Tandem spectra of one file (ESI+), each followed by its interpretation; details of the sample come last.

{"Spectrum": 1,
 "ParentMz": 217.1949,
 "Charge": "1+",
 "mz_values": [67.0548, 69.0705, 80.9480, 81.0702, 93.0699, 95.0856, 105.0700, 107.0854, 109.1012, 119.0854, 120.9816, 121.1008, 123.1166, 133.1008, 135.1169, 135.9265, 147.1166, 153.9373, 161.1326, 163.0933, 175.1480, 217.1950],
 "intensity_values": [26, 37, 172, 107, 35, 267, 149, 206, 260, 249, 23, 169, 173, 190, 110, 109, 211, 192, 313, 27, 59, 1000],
 "ion": ["C5H7+", "C5H9+", "", "C6H9+", "C7H9+", "C7H11+", "C8H9+", "C8H11+", "C8H13+", "C9H11+", "", "C9H13+", "C9H15+", "C10H13+", "C10H15+", "", "C11H15+", "", "C12H17+", "", "C13H19+", "C16H25+ (precursor)"]}
-> Composition C16H25+; not identified further. Retention 8.2 min.

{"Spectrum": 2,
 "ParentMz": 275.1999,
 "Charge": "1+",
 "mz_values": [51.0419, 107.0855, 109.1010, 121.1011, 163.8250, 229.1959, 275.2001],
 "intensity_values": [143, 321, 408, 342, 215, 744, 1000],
 "ion": ["", "C8H11+", "C8H13+", "C9H13+", "", "C17H25+", "C18H27O2+ (precursor)"]}
-> Composition C18H27O2+; not identified further. Retention 8.4 min.
Possible structures for C18H26O2 [M+H]+ (probability): CC1=C(C)C2CC1C1C2C2CC1C(C)(C)C2(C)C(=O)O, p=0.12 | other, p=0.88

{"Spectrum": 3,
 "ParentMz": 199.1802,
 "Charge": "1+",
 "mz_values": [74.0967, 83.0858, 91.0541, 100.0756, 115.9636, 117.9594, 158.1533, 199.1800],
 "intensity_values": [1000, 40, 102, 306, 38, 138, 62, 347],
 "ion": ["C4H12N+", "C6H11+", "C7H7+", "C5H10NO+", "", "", "C9H20NO+", "C11H23N2O+ (precursor)"]}
-> C11H23N2O+; most likely C11H22N2O as [M+H]+. No structure assigned. Retention 9.3 min.
Possible structures for C11H22N2O [M+H]+ (probability): 3-cyclohexyl-1,1-diethylurea, CCN(CC)C(=O)NC1CCCCC1, p=0.38 | other, p=0.62

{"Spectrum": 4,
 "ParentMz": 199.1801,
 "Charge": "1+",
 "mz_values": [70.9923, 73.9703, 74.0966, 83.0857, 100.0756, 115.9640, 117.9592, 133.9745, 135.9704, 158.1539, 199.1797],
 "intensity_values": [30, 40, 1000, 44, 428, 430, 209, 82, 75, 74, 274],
 "ion": ["", "", "C4H12N+", "C6H11+", "C5H10NO+", "", "", "", "", "C9H20NO+", "C11H23N2O+ (precursor)"]}
-> C11H23N2O+; most likely C11H22N2O as [M+H]+. No structure assigned. Likely class: Organic carbonic acids and derivatives. Retention 9.8 min.
Possible structures for C11H22N2O [M+H]+ (probability): 3-cyclohexyl-1,1-diethylurea, CCN(CC)C(=O)NC1CCCCC1, p=0.19 | other, p=0.81

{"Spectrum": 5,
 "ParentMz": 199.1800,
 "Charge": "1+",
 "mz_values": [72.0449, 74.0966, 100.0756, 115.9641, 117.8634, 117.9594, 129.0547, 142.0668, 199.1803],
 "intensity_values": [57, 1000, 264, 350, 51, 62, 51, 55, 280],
 "ion": ["C3H6NO+", "C4H12N+", "C5H10NO+", "", "", "", "", "", "C11H23N2O+ (precursor)"]}
-> C11H23N2O+; most likely C11H22N2O as [M+H]+. No structure assigned. Likely class: Organic carbonic acids and derivatives. Retention 10.4 min.
Possible structures for C11H22N2O [M+H]+ (probability): 3-cyclohexyl-1,1-diethylurea, CCN(CC)C(=O)NC1CCCCC1, p=0.19 | other, p=0.81

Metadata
Organism: Mus musculus
Acquired on: Q Exactive
Study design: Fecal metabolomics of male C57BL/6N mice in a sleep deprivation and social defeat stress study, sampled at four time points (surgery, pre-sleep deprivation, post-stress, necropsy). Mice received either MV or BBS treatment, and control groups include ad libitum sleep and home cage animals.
Time: surgery
Strain: C57BL/6N
Extract: methanol-water (1:1)
Method: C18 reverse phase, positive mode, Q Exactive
Latitude and longitude as deposited: 42.06 N, 87.67 W
Treatment: BBS (control)
Sleep: ad libitum
Material: stool
Project: ONR Primary - Stool
Accession: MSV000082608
